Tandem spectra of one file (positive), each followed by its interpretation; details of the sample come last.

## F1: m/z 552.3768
86.0966 (29, C5H12N+), 98.0601 (3), 183.1493 (31, C10H19N2O+), 211.1442 (49, C11H19N2O2+), 229.1549 (100, C11H21N2O3+), 306.2173 (2), 324.2280 (13, C17H30N3O3+), 342.2378 (6), 439.2931 (3), 552.3761 (23, precursor)
C28H50N5O6+; most likely C28H49N5O6 as [M+H]+. No structure assigned. Class: Carboxylic acids and derivatives. tR 3.3 min.
Structure candidates for C28H49N5O6 [M+H]+, most likely first: CC(C)CC(N)C(=O)N1CCCC1C(=O)NC(CC(C)C)C(=O)N1CCCC1C(=O)NC(CC(C)C)C(=O)O: 33%; CCC(C)C(N)C(=O)N1CCCC1C(=O)NC(C(=O)N1CCCC1C(=O)NC(C(=O)O)C(C)CC)C(C)CC (in silico): 10%; something else: 57%

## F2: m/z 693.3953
138.0528 (1), 188.0686 (1), 235.1060 (2, C10H16N2NaO3+), 239.1370 (1), 336.1908 (7), 382.1747 (2, C19H25N3NaO4+), 387.2371 (1), 433.1833 (1), 433.2426 (26, C20H34N4NaO5+), 534.3068 (5), 579.3273 (1), 580.3115 (42, C29H43N5NaO6+ loss of C6H11NO), 693.3954 (100, precursor)
C35H54N6NaO7+; most likely C35H54N6O7 as [M+Na]+. No structure assigned. tR 3.3 min.
Structure candidates for C35H54N6O7 [M+Na]+, most likely first: CC(C)CC(NC(=O)C(Cc1ccccc1)NC(=O)C1CCCN1C(=O)C1CCCN1C(=O)C(NC(=O)C(N)C(C)C)C(C)C)C(=O)O: 45%; CCC(C)C(NC(=O)C(Cc1ccccc1)NC(=O)C1CCCN1C(=O)C1CCCN1C(=O)C(NC(=O)C(N)C(C)C)C(C)C)C(=O)O (in silico): 5%; something else: 50%

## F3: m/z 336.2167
93.0699 (3), 107.0856 (3), 120.0809 (99, C8H10N+), 135.1168 (6, C10H15+), 149.0600 (2), 153.1275 (2), 166.0864 (100, C9H12NO2+ loss of C10H18O2), 272.2013 (5, C18H26NO+ loss of CH2O2 + H2O), 318.2066 (12, C19H28NO3+ loss of H2O)
C19H30NO4+; most likely C19H29NO4 as [M+H]+. No structure assigned. Class: Carboxylic acids and derivatives. tR 3.7 min.
Structure candidates for C19H29NO4 [M+H]+, most likely first: CC(O)CCCCCCCC(=O)NC(Cc1ccccc1)C(=O)O (in silico): 9%; 3-hydroxydecanoyl phenylalanine, CCCCCCCC(O)CC(=O)NC(Cc1ccccc1)C(=O)O (in silico): 4%; something else: 87%

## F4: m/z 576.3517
86.0966 (10, C5H12N+), 110.0714 (80, C5H8N3+), 116.0707 (30, C5H10NO2+), 138.0661 (10, C6H8N3O+), 166.0612 (5, C7H8N3O2+), 178.1342 (26, C10H16N3+), 183.1494 (79, C10H19N2O+), 206.1290 (7, C11H16N3O+), 211.1443 (89, C11H19N2O2+), 223.1556 (80, C11H19N4O+), 229.1550 (9, C11H21N2O3+), 234.1239 (4), 251.1505 (100, C12H19N4O2+), 326.2077 (51, C16H28N3O4+), 433.2945 (3), 439.2916 (3), 461.2872 (18, C23H37N6O4+ loss of C5H9NO2), 576.3525 (32, precursor)
C28H46N7O6+; most likely C28H45N7O6 as [M+H]+. No structure assigned. tR 3.1 min.
Structure candidates for C28H45N7O6 [M+H]+, most likely first: CC(C)CC(NC(=O)C1CCCN1C(=O)C(CC(C)C)NC(=O)C(N)Cc1cnc[nH]1)C(=O)N1CCCC1C(=O)O: 30%; CC(C)CC(N)C(=O)NC(Cc1cnc[nH]1)C(=O)N1CCCC1C(=O)NC(CC(C)C)C(=O)N1CCCC1C(=O)O (in silico): 4%; something else: 66%

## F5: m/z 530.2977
120.0809 (10, C8H10N+), 127.0866 (27, C6H11N2O+), 155.0816 (31, C7H11N2O2+), 183.1494 (3), 217.1339 (3), 229.1550 (100, C11H21N2O3+), 245.1288 (3), 274.1552 (3), 284.1404 (5, C16H18N3O2+), 302.1497 (6, C16H20N3O3+), 376.2236 (6, C20H30N3O4+ loss of C7H10N2O2), 530.2966 (3, precursor)
C27H40N5O6+; most likely C27H39N5O6 as [M+H]+. No structure assigned. Class: Polypeptides. tR 3.0 min.
Structure candidates for C27H39N5O6 [M+H]+, most likely first: CCC(C)C(NC(=O)C1CCCN1C(=O)C(Cc1ccccc1)NC(=O)C1CCCN1C(=O)CN)C(=O)O: 49%; CC(C)CC(NC(=O)C1CCCN1C(=O)C(Cc1ccccc1)NC(=O)C1CCCN1C(=O)CN)C(=O)O: 21%; something else: 30%

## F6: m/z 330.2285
81.0701 (29, C6H9+), 83.0857 (40, C6H11+), 95.0857 (48, C7H11+), 97.1010 (17, C7H13+), 102.0549 (20, C4H8NO2+), 109.1013 (50, C8H13+), 119.0857 (25, C9H11+), 120.0657 (43, C4H10NO3+), 121.1013 (14, C9H13+), 123.0804 (15, C8H11O+), 123.1168 (19, C9H15+), 133.1010 (25, C10H13+ loss of C7H19NO5), 135.1169 (13, C10H15+ loss of C7H17NO5), 137.0964 (19, C9H13O+ loss of C8H19NO4), 147.1170 (14, C11H15+ loss of C6H17NO5), 149.1325 (12, C11H17+ loss of C6H15NO5), 151.1483 (20, C11H19+ loss of C6H13NO5), 156.0666 (15, C7H10NO3+ loss of C10H22O2), 175.1483 (100, C13H19+ loss of C4H13NO5), 183.1745 (64, C12H23O+ loss of C5H9NO4), 193.1588 (75, C13H21O+ loss of C4H11NO4), 312.2171 (41, C17H30NO4+ loss of H2O)
C17H32NO5+; most likely C17H31NO5 as [M+H]+. No structure assigned. tR 4.2 min.

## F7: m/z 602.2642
116.0707 (34, C5H10NO2+), 120.0807 (6, C8H10N+), 167.0816 (13, C8H11N2O2+), 215.0848 (4), 217.1339 (100, C13H17N2O+), 243.0799 (3), 245.1288 (39, C14H17N2O2+), 257.0957 (7), 263.1392 (6, C14H19N2O3+), 312.1378 (2), 340.1330 (35, C15H22N3O4S+), 360.1924 (18), 459.2060 (11, C23H31N4O4S+ loss of C6H9NO3), 487.2006 (5, C24H31N4O5S+ loss of C5H9NO2)
C29H40N5O7S+; most likely C29H39N5O7S as [M+H]+. No structure assigned. tR 3.1 min.
Structure candidates for C29H39N5O7S [M+H]+, most likely first: CSCCC(NC(=O)C1CCC(=O)N1)C(=O)N1CCCC1C(=O)NC(Cc1ccccc1)C(=O)N1CCCC1C(=O)O (in silico): 22%; something else: 78%

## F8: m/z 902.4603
86.0968 (7, C5H12N+), 120.0809 (35, C8H10N+), 167.0818 (13, C8H11N2O2+), 183.1490 (5, C10H19N2O+), 184.1083 (10, C8H14N3O2+), 195.0766 (9, C9H11N2O3+), 201.1233 (6, C9H17N2O3+), 207.1129 (4), 212.1031 (46, C9H14N3O3+), 217.0979 (4, C12H13N2O2+), 217.1339 (3), 229.1550 (100, C11H21N2O3+), 279.1207 (3), 309.1475 (5), 332.1235 (11, C16H18N3O5+), 343.2013 (4), 350.1365 (11, C17H16N7O2+), 435.2228 (5, C20H35O10+), 440.2501 (41), 456.3175 (3), 674.3123 (4, C26H44N9O12+), 749.7252 (3)
C42H64N9O13+; most likely C42H63N9O13 as [M+H]+. No structure assigned. Class: Peptidomimetics. tR 2.8 min.
Structure candidates for C42H63N9O13 [M+H]+, most likely first: CCC(C)C(NC(=O)C1CCCN1C(=O)C(CC(N)=O)NC(=O)C1CCCN1C(=O)C(NC(=O)C(CC(=O)O)NC(=O)C(CO)NC(=O)C(N)Cc1ccccc1)C(C)CC)C(=O)O: 14%; something else: 86%

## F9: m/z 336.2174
81.0701 (8, C6H9+), 84.0808 (32, C5H10N+), 105.0699 (21, C8H9+), 110.0720 (6), 117.0702 (8, C9H9+), 119.0855 (58, C9H11+), 121.0642 (6, C8H9O+), 124.9537 (7), 133.1012 (20, C10H13+), 145.1015 (41, C11H13+ loss of C8H17NO4), 151.9972 (6), 159.0806 (17, C11H11O+ loss of C8H19NO3), 159.1167 (65, C12H15+ loss of C7H15NO4), 161.1326 (100, C12H17+ loss of C7H13NO4), 184.1333 (83, C10H18NO2+ loss of C9H12O2), 187.1118 (46, C13H15O+ loss of C6H15NO3), 204.1383 (43, C13H18NO+ loss of C6H12O3), 279.0780 (5), 300.1969 (6, C19H26NO2+ loss of 2 H2O), 336.2183 (18, precursor)
Composition C19H30NO4+; not identified further. tR 4.0 min.

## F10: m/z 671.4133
98.0601 (7, C5H8NO+), 120.0809 (21, C8H10N+), 126.0550 (10, C6H8NO2+), 167.1179 (3), 171.1493 (4, C9H19N2O+), 195.1129 (5, C10H15N2O2+), 199.1440 (4), 217.1338 (24, C13H17N2O+), 245.1287 (18, C14H17N2O2+), 263.1393 (5, C14H19N2O3+), 279.1706 (12, C15H23N2O3+), 342.1815 (4, C19H24N3O3+), 360.1921 (10, C19H26N3O4+), 376.2235 (15, C20H30N3O4+), 473.2763 (100, C25H37N4O5+ loss of C10H18N2O2)
C35H55N6O7+; most likely C35H54N6O7 as [M+H]+. No structure assigned. tR 3.4 min.
Structure candidates for C35H54N6O7 [M+H]+, most likely first: CC(C)CC(NC(=O)C(Cc1ccccc1)NC(=O)C1CCCN1C(=O)C1CCCN1C(=O)C(NC(=O)C(N)C(C)C)C(C)C)C(=O)O: 47%; CCC(C)C(NC(=O)C(Cc1ccccc1)NC(=O)C1CCCN1C(=O)C1CCCN1C(=O)C(NC(=O)C(N)C(C)C)C(C)C)C(=O)O (in silico): 3%; something else: 50%

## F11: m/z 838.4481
86.0966 (10, C5H12N+), 127.0869 (10, C6H11N2O+), 155.0817 (100, C7H11N2O2+), 169.1340 (17, C9H17N2O+), 183.1492 (84, C10H19N2O+), 211.1450 (7, C11H19N2O2+), 213.0872 (7, C9H13N2O4+), 215.1380 (11), 217.1335 (29, C13H17N2O+), 230.1138 (74, C9H16N3O4+), 240.1710 (16, C12H22N3O2+), 245.1288 (15, C14H17N2O2+), 252.1344 (38, C12H18N3O3+), 337.2239 (84, C17H29N4O3+), 338.1349 (5, C15H20N3O6+), 365.2181 (48), 437.2026 (14), 581.3492 (7), 594.3250 (44, C27H44N7O8+), 609.3380 (17), 650.8099 (6), 838.4472 (55, precursor)
C41H60N9O10+; most likely C41H59N9O10 as [M+H]+. No structure assigned. tR 2.8 min.
Structure candidates for C41H59N9O10 [M+H]+, most likely first: CCC(C)C(NC(=O)C1CCCN1C(=O)CNC(=O)C1CCCN1C(=O)C(Cc1ccccc1)NC(=O)C1CCCN1)C(=O)N1CCCC1C(=O)NC(CC(N)=O)C(=O)O: 45%; CC(C)CC(NC(=O)C1CCCN1C(=O)CNC(=O)C1CCCN1C(=O)C(Cc1ccccc1)NC(=O)C1CCCN1)C(=O)N1CCCC1C(=O)NC(CC(N)=O)C(=O)O (in silico): 4%; something else: 51%

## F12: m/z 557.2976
98.0599 (6, C5H8NO+), 120.0813 (5, C8H10N+), 126.0546 (9, C6H8NO2+), 170.1177 (9, C9H16NO2+), 195.1122 (6, C10H15N2O2+), 247.0244 (5), 263.1393 (80, C14H19N2O3+), 295.1652 (43, C15H23N2O4+), 323.2074 (4), 360.1922 (100, C19H26N3O4+ loss of C10H15NO3), 392.2209 (6), 408.3322 (5), 408.8650 (6), 452.6714 (4)
C29H41N4O7+; most likely C29H40N4O7 as [M+H]+. No structure assigned. tR 4.1 min.

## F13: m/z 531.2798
91.9079 (2), 138.0524 (5, C5H9NNaO2+), 216.9298 (1), 235.1055 (5, C10H16N2NaO3+), 251.1370 (6, C11H20N2NaO3+), 321.1421 (18, C14H22N2NaO5+), 348.1894 (12, C16H27N3NaO4+ loss of C9H13NO3), 388.2224 (5), 418.1949 (22, C19H29N3NaO6+ loss of C6H11NO), 434.2253 (12, C20H33N3NaO6+ loss of C5H7NO), 531.2789 (100, precursor)
C25H40N4NaO7+; most likely C25H40N4O7 as [M+Na]+. No structure assigned. tR 3.6 min.

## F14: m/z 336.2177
79.0542 (2), 84.0809 (3), 93.0700 (4), 97.0649 (5, C6H9O+), 107.0854 (5, C8H11+), 119.0857 (2), 120.0809 (87, C8H10N+), 133.0646 (2), 135.1167 (11, C10H15+), 153.1271 (4, C10H17O+ loss of C9H13NO3), 161.1327 (6, C12H17+ loss of C7H13NO4), 166.0865 (100, C9H12NO2+ loss of C10H18O2), 187.1117 (4), 272.2017 (2), 318.2068 (23, C19H28NO3+ loss of H2O)
C19H30NO4+; most likely C19H29NO4 as [M+H]+. No structure assigned. Class: Carboxylic acids and derivatives. tR 4.0 min.
Structure candidates for C19H29NO4 [M+H]+, most likely first: CC(O)CCCCCCCC(=O)NC(Cc1ccccc1)C(=O)O (in silico): 9%; 3-hydroxydecanoyl phenylalanine, CCCCCCCC(O)CC(=O)NC(Cc1ccccc1)C(=O)O (in silico): 4%; something else: 87%

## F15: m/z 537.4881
81.0701 (39, C6H9+), 83.0857 (27, C6H11+), 85.1014 (8, C6H13+), 95.0857 (57, C7H11+), 97.1013 (11, C7H13+), 109.1013 (24, C8H13+), 123.1169 (11, C9H15+), 125.1330 (10, C9H17+), 137.1325 (9, C10H17+), 175.0965 (6, C8H15O4+), 295.0028 (7), 537.4886 (100, precursor)
Formula only (level 4): ion C34H65O4+; adduct uncertain. tR 5.2 min.

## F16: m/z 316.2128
81.0702 (4), 83.0857 (3), 95.0855 (13, C7H11+), 97.1016 (2), 102.0550 (7, C4H8NO2+), 109.1013 (4), 119.0856 (3), 120.0657 (12, C4H10NO3+ loss of C12H20O2), 127.1118 (5, C8H15O+ loss of C8H15NO4), 137.1327 (3), 149.0600 (3), 150.0633 (3), 156.0662 (5, C7H10NO3+ loss of C9H20O2), 161.1326 (12, C12H17+ loss of C4H13NO5), 169.1589 (100, C11H21O+ loss of C5H9NO4), 179.1430 (6, C12H19O+ loss of C4H11NO4), 197.1538 (51, C12H21O2+ loss of C4H9NO3), 252.1955 (3), 298.2018 (11, C16H28NO4+ loss of H2O)
C16H30NO5+; most likely C16H29NO5 as [M+H]+. No structure assigned. Class: Carboxylic acids and derivatives. tR 4.0 min.

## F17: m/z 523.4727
81.0701 (35, C6H9+), 83.0857 (18, C6H11+), 85.1013 (12, C6H13+), 95.0856 (44, C7H11+), 97.1012 (16, C7H13+), 109.1016 (28, C8H13+), 111.1171 (18, C8H15+), 123.1169 (13, C9H15+), 151.1479 (8, C11H19+), 254.9182 (6), 513.8702 (8), 523.4727 (100, precursor)
Tentative composition C33H63O4+. tR 5.1 min.

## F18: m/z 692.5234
81.0702 (17, C6H9+), 83.0855 (10, C6H11+), 85.1013 (9, C6H13+), 95.0857 (21, C7H11+), 97.1011 (12, C7H13+), 109.1012 (19, C8H13+), 111.1172 (3), 123.1170 (7, C9H15+), 137.1327 (6, C10H17+), 234.1197 (3), 264.8709 (4), 379.2151 (3), 537.4872 (27, C34H65O4+ loss of C3H10NO4P), 551.5032 (100, C35H67O4+ loss of C2H8NO4P)
Level 3: PE 32:0 | C37H74NO8P | [M+H]+. Only the total of carbons and double bonds is known. tR 5.2 min.

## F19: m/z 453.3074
86.0965 (3), 98.0967 (11, C6H12N+), 98.1024 (2), 154.1591 (36, C10H20N+), 155.1182 (5, C8H15N2O+), 169.1330 (4), 183.1856 (2), 195.1493 (37, C11H19N2O+), 211.1805 (52, C12H23N2O+), 215.1393 (100, C10H19N2O3+), 223.1443 (14, C12H19N2O2+), 239.1756 (42, C13H23N2O2+), 241.1545 (3), 336.2280 (3), 340.2231 (44, C17H30N3O4+ loss of C6H11NO), 407.3022 (3), 453.3065 (22, precursor)
C23H41N4O5+; most likely C23H40N4O5 as [M+H]+. No structure assigned. tR 2.7 min.

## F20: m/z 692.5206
81.0701 (21, C6H9+), 83.0858 (13, C6H11+), 85.1012 (9, C6H13+), 86.0614 (3), 95.0857 (25, C7H11+), 97.1013 (12, C7H13+), 109.1014 (17, C8H13+), 111.1168 (8, C8H15+), 123.1169 (11, C9H15+), 206.1484 (3), 238.9527 (3), 494.5614 (3), 525.3806 (3), 537.4875 (26, C34H65O4+ loss of C3H10NO4P), 551.5040 (100, C35H67O4+ loss of C2H8NO4P), 654.1722 (4), 686.0448 (4)
phosphatidylethanolamine; PE 32:0; C37H74NO8P; [M+H]+. tR 5.3 min.

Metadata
Organism or sample type: Bacillus subtilis
Mass spectrometer: Q Exactive
Sample metadata: strain: ALBA01; treatment: pre-ST (never exposed to fungus)
Title: Bacillus-Fungus interaction IV
